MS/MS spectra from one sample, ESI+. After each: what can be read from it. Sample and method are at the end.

{"Title": "S1", "PrecMz": 286.3096, "Charge": "1+", "peak_mz": [57.070,71.085,43.054,85.101,286.310,55.054,69.070,41.039], "rel_int": [100.0,40.4,38.4,34.8,21.7,4.3,4.1,2.2], "ann": ["C4H9+","C5H11+","C3H7+","C6H13+","C18H40NO+ precursor","C4H7+","C5H9+",""]}
Annotation: Ion formula C18H40NO+; adduct and structure open. Estimated probability 1.00. Elutes at 4.6 min.

{"Title": "S2", "PrecMz": 286.3096, "Charge": "1+", "peak_mz": [43.054,57.070,41.038,71.085,55.054], "rel_int": [100.0,87.7,28.0,9.4,4.1], "ann": ["C3H7+","C4H9+","C3H5+","C5H11+","C4H7+"]}
Annotation: Ion formula C18H40NO+; adduct and structure open. Estimated probability 0.93. Elutes at 4.6 min.

{"Title": "S3", "PrecMz": 258.2784, "Charge": "1+", "peak_mz": [57.070,43.054,71.085,85.101,258.280,41.038,83.085,69.070], "rel_int": [100.0,52.3,34.6,25.3,7.5,6.2,2.5,2.3], "ann": ["C4H9+","C3H7+","C5H11+ loss of C11H25NO","C6H13+ loss of C10H23NO","C16H36NO+ precursor","C3H5+","",""]}
Annotation: Ion formula C16H36NO+; adduct and structure open. Estimated probability 0.99. Elutes at 4.6 min.

{"Title": "S4", "PrecMz": 286.3096, "Charge": "1+", "peak_mz": [43.054,57.070,41.038,71.084,55.054], "rel_int": [100.0,82.8,22.9,11.9,5.8], "ann": ["C3H7+","C4H9+","C3H5+","C5H11+","C4H7+"]}
Annotation: Ion formula C18H40NO+; adduct and structure open. Estimated probability 0.93. Elutes at 4.6 min.

{"Title": "S5", "PrecMz": 258.2784, "Charge": "1+", "peak_mz": [43.054,57.070,41.038,71.085,55.054], "rel_int": [100.0,92.9,35.7,5.8,3.6], "ann": ["C3H7+","C4H9+","C3H5+","C5H11+ loss of C11H25NO",""]}
Annotation: Ion formula C16H36NO+; adduct and structure open. Estimated probability 0.96. Elutes at 4.7 min.

{"Title": "S6", "PrecMz": 286.3096, "Charge": "1+", "peak_mz": [43.054,57.070,41.038,71.086,55.054,69.070], "rel_int": [100.0,92.4,22.6,8.6,3.9,2.4], "ann": ["C3H7+","C4H9+","C3H5+","C5H11+","",""]}
Annotation: Ion formula C18H40NO+; adduct and structure open. Estimated probability 0.93. Elutes at 4.7 min.

{"Title": "S7", "PrecMz": 286.3096, "Charge": "1+", "peak_mz": [57.070,43.054,71.085,85.101,286.310,55.054,69.070,41.038,83.085], "rel_int": [100.0,38.8,37.6,23.9,15.6,3.0,2.7,2.6,2.2], "ann": ["C4H9+","C3H7+","C5H11+","C6H13+","C18H40NO+ precursor","","","",""]}
Annotation: Ion formula C18H40NO+; adduct and structure open. Estimated probability 1.00. Elutes at 4.8 min.

{"Title": "S8", "PrecMz": 272.2937, "Charge": "1+", "peak_mz": [43.054,57.070,84.960,41.039,70.985,71.085,112.921,69.988,43.017,114.917], "rel_int": [100.0,77.3,36.0,23.8,14.4,10.4,7.0,4.9,4.9,3.9], "ann": ["C3H7+","C4H9+","","C3H5+","","C5H11+","","","C2H3O+",""]}
Annotation: Ion formula C17H38NO+; adduct and structure open. Estimated probability 0.98. Elutes at 4.6 min.

{"Title": "S9", "PrecMz": 256.2624, "Charge": "1+", "peak_mz": [43.054,57.070,41.039,43.017,55.054,56.048,70.064,56.964,109.100,67.054,80.051,69.071,71.049,84.080,141.915,46.028,44.049,144.139], "rel_int": [100.0,48.7,21.6,19.3,17.2,8.8,6.1,5.8,5.1,4.9,3.7,3.6,3.5,3.5,2.6,2.5,2.3,2.3], "ann": ["C3H7+","C4H9+ loss of C12H25NO","C3H5+","C2H3O+","C4H7+","C3H6N+","C4H8N+ loss of C12H26O","","C8H13+ loss of C8H21NO","C5H7+ loss of C11H27NO","","","","","","","",""]}
Annotation: Ion formula C16H34NO+; adduct and structure open. Estimated probability 1.00. Elutes at 4.8 min.

{"Title": "S10", "PrecMz": 286.3096, "Charge": "1+", "peak_mz": [43.054,57.070,41.038,71.086,55.054,69.070], "rel_int": [100.0,74.2,19.4,7.0,5.4,2.1], "ann": ["C3H7+","C4H9+","C3H5+","C5H11+","C4H7+",""]}
Annotation: Ion formula C18H40NO+; adduct and structure open. Estimated probability 0.93. Elutes at 4.6 min.

{"Title": "S11", "PrecMz": 286.3096, "Charge": "1+", "peak_mz": [57.070,43.054,41.038,71.086,55.054], "rel_int": [100.0,98.8,15.9,10.5,3.2], "ann": ["C4H9+","C3H7+","C3H5+","C5H11+",""]}
Annotation: Ion formula C18H40NO+; adduct and structure open. Estimated probability 0.93. Elutes at 4.7 min.

{"Title": "S12", "PrecMz": 286.3096, "Charge": "1+", "peak_mz": [57.070,71.085,43.054,85.101,286.309,69.070,55.054,41.039], "rel_int": [100.0,53.2,33.3,27.4,18.0,4.8,3.5,3.3], "ann": ["C4H9+","C5H11+","C3H7+","C6H13+","C18H40NO+ precursor","C5H9+","",""]}
Annotation: Ion formula C18H40NO+; adduct and structure open. Estimated probability 1.00. Elutes at 4.6 min.

{"Title": "S13", "PrecMz": 144.1376, "Charge": "1+", "peak_mz": [46.028,43.053,60.986,61.997,59.930,59.940,41.940], "rel_int": [100.0,27.5,16.7,8.2,6.3,3.8,2.8], "ann": ["CH4NO+ loss of C7H14","C3H7+ loss of C5H11NO","","","","",""]}
Annotation: Ion formula C8H18NO+; adduct and structure open. Estimated probability 0.96. Elutes at 4.6 min.
Ranked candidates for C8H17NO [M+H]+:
  6-amino-2,2-dimethylcyclohexan-1-ol, CC1(C)CCCC(N)C1O (4%)
  N-hexylacetamide, CCCCCCNC(C)=O (3%)
  N-heptylformamide, CCCCCCCNC=O (3%)
  other (90%)

{"Title": "S14", "PrecMz": 286.3096, "Charge": "1+", "peak_mz": [57.070,71.085,43.054,85.101,286.309,41.038,55.054,83.085,69.070], "rel_int": [100.0,41.8,34.4,29.5,21.8,2.9,2.8,2.4,2.4], "ann": ["C4H9+","C5H11+","C3H7+","C6H13+","C18H40NO+ precursor","","","",""]}
Annotation: Ion formula C18H40NO+; adduct and structure open. Estimated probability 1.00. Elutes at 4.7 min.

{"Title": "S15", "PrecMz": 258.2784, "Charge": "1+", "peak_mz": [57.070,43.054,71.085,85.101,258.278,41.038,69.069], "rel_int": [100.0,33.1,29.4,17.2,7.5,5.1,2.0], "ann": ["C4H9+","C3H7+","C5H11+ loss of C11H25NO","C6H13+ loss of C10H23NO","C16H36NO+ precursor","C3H5+",""]}
Annotation: Ion formula C16H36NO+; adduct and structure open. Estimated probability 0.99. Elutes at 4.8 min.

{"Title": "S16", "PrecMz": 258.2784, "Charge": "1+", "peak_mz": [43.054,57.070,41.038,71.085,55.054], "rel_int": [100.0,66.3,25.8,2.9,2.9], "ann": ["C3H7+","C4H9+","C3H5+","",""]}
Annotation: Ion formula C16H36NO+; adduct and structure open. Estimated probability 0.96. Elutes at 4.8 min.

{"Title": "S17", "PrecMz": 286.3096, "Charge": "1+", "peak_mz": [43.054,57.070,41.038,71.085,55.054], "rel_int": [100.0,86.3,22.0,5.6,4.9], "ann": ["C3H7+","C4H9+","C3H5+","C5H11+","C4H7+"]}
Annotation: Ion formula C18H40NO+; adduct and structure open. Estimated probability 0.93. Elutes at 4.8 min.

{"Title": "S18", "PrecMz": 258.2784, "Charge": "1+", "peak_mz": [57.070,43.054,71.086,85.101,258.280,41.038,55.054], "rel_int": [100.0,67.2,43.2,25.1,8.7,4.9,4.1], "ann": ["C4H9+","C3H7+","C5H11+ loss of C11H25NO","C6H13+ loss of C10H23NO","C16H36NO+ precursor","C3H5+","C4H7+"]}
Annotation: Ion formula C16H36NO+; adduct and structure open. Estimated probability 0.99. Elutes at 4.7 min.

{"Title": "S19", "PrecMz": 144.1376, "Charge": "1+", "peak_mz": [46.028,43.053,84.960,69.070,104.008,41.038,55.054,97.990,62.981,57.070,40.969,84.080,72.934,98.095,65.038,72.985,53.946,58.064], "rel_int": [100.0,50.7,36.5,34.1,33.7,30.4,28.2,13.7,12.4,9.8,9.6,8.1,8.0,7.9,7.2,5.7,5.3,3.1], "ann": ["CH4NO+ loss of C7H14","C3H7+ loss of C5H11NO","","C5H9+ loss of C3H9NO","","C3H5+ loss of C5H13NO","C4H7+ loss of C4H11NO","","","C4H9+ loss of C4H9NO","","C5H10N+ loss of C3H8O","","","C5H5+ loss of C3H13NO","","",""]}
Annotation: C8H18NO+; most likely C8H17NO as [M+H]+. No structure assigned. Estimated probability 0.94. Elutes at 4.6 min.

{"Title": "S20", "PrecMz": 144.1376, "Charge": "1+", "peak_mz": [46.028,69.070,84.960,144.139,104.008,84.080,55.054,98.960,70.064,41.039,97.961,57.070,67.054,59.940,97.992,101.949,59.073], "rel_int": [100.0,57.1,47.4,45.9,35.1,25.9,12.3,11.0,10.0,9.2,8.3,7.8,5.9,2.9,2.7,2.4,2.1], "ann": ["CH4NO+ loss of C7H14","C5H9+ loss of C3H9NO","","C8H18NO+ precursor","","C5H10N+ loss of C3H8O","C4H7+ loss of C4H11NO","","C4H8N+ loss of C4H10O","C3H5+ loss of C5H13NO","","C4H9+ loss of C4H9NO","C5H7+ loss of C3H11NO","","","",""]}
Annotation: C8H18NO+; most likely C8H17NO as [M+H]+. No structure assigned. Estimated probability 0.94. Elutes at 4.6 min.

{"Title": "S21", "PrecMz": 272.2937, "Charge": "1+", "peak_mz": [57.070,43.053,71.085,85.100,154.949,172.935,81.069,190.943,191.000,202.932,194.956], "rel_int": [100.0,72.5,52.5,41.0,24.0,16.3,16.1,15.8,14.2,9.2,4.1], "ann": ["C4H9+","C3H7+","C5H11+","C6H13+ loss of C11H25NO","","","C6H9+ loss of C11H29NO","","","",""]}
Annotation: Ion formula C17H38NO+; adduct and structure open. Estimated probability 1.00. Elutes at 4.6 min.

{"Title": "S22", "PrecMz": 258.2784, "Charge": "1+", "peak_mz": [43.054,57.070,41.038,71.086,55.054], "rel_int": [100.0,74.1,22.1,6.1,4.8], "ann": ["C3H7+","C4H9+","C3H5+","C5H11+ loss of C11H25NO","C4H7+"]}
Annotation: Ion formula C16H36NO+; adduct and structure open. Estimated probability 0.96. Elutes at 4.7 min.

{"Title": "S23", "PrecMz": 258.2784, "Charge": "1+", "peak_mz": [43.054,57.070,41.038,55.054,71.086], "rel_int": [100.0,71.0,24.9,5.4,2.4], "ann": ["C3H7+","C4H9+","C3H5+","C4H7+",""]}
Annotation: Ion formula C16H36NO+; adduct and structure open. Estimated probability 0.96. Elutes at 4.6 min.

{"Title": "S24", "PrecMz": 286.3096, "Charge": "1+", "peak_mz": [57.070,71.086,43.054,85.101,286.310,55.054,69.070], "rel_int": [100.0,50.0,34.7,28.2,19.3,3.9,2.4], "ann": ["C4H9+","C5H11+","C3H7+","C6H13+","C18H40NO+ precursor","",""]}
Annotation: Ion formula C18H40NO+; adduct and structure open. Estimated probability 1.00. Elutes at 4.8 min.

{"Title": "S25", "PrecMz": 258.2784, "Charge": "1+", "peak_mz": [43.054,57.070,41.038,71.085,55.054], "rel_int": [100.0,84.6,32.5,5.3,3.0], "ann": ["C3H7+","C4H9+","C3H5+","C5H11+ loss of C11H25NO",""]}
Annotation: Ion formula C16H36NO+; adduct and structure open. Estimated probability 0.96. Elutes at 4.6 min.

{"Title": "S26", "PrecMz": 286.3096, "Charge": "1+", "peak_mz": [57.070,71.086,43.054,85.101,286.310,69.070,41.038,55.054], "rel_int": [100.0,51.5,34.8,32.6,19.6,5.0,3.4,2.5], "ann": ["C4H9+","C5H11+","C3H7+","C6H13+","C18H40NO+ precursor","C5H9+","",""]}
Annotation: Ion formula C18H40NO+; adduct and structure open. Estimated probability 1.00. Elutes at 4.7 min.

{"Title": "S27", "PrecMz": 144.1376, "Charge": "1+", "peak_mz": [46.029,55.054,43.053,69.070,41.038,62.981,84.080,70.064,42.033,40.970,84.960,103.955,102.900,100.932,103.051,120.022,57.070,98.961], "rel_int": [100.0,47.1,39.4,17.6,14.8,12.8,12.6,12.4,11.0,7.4,6.7,6.2,6.1,5.4,4.4,4.2,3.6,3.3], "ann": ["CH4NO+ loss of C7H14","C4H7+ loss of C4H11NO","C3H7+ loss of C5H11NO","C5H9+ loss of C3H9NO","C3H5+ loss of C5H13NO","","C5H10N+ loss of C3H8O","C4H8N+ loss of C4H10O","C2H4N+ loss of C6H14O","","","","","","","","",""]}
Annotation: C8H18NO+; most likely C8H17NO as [M+H]+. No structure assigned. Estimated probability 0.94. Elutes at 4.6 min.

{"Title": "S28", "PrecMz": 286.3096, "Charge": "1+", "peak_mz": [43.054,57.070,41.039,71.086,55.054], "rel_int": [100.0,78.7,23.2,12.6,2.8], "ann": ["C3H7+","C4H9+","C3H5+","C5H11+",""]}
Annotation: Ion formula C18H40NO+; adduct and structure open. Estimated probability 0.93. Elutes at 4.8 min.

{"Title": "S29", "PrecMz": 258.2784, "Charge": "1+", "peak_mz": [43.054,57.070,41.038,55.054,71.085], "rel_int": [100.0,64.6,32.5,4.0,2.8], "ann": ["C3H7+","C4H9+","C3H5+","",""]}
Annotation: Ion formula C16H36NO+; adduct and structure open. Estimated probability 0.96. Elutes at 4.8 min.

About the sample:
Species: Phaeobacter piscinae
Mass spectrometer: 6540 Q-TOF LC/MS
Sample metadata: time: 72 h; strain: S26; genotype: wild type; genome: PRJNA266107
Study: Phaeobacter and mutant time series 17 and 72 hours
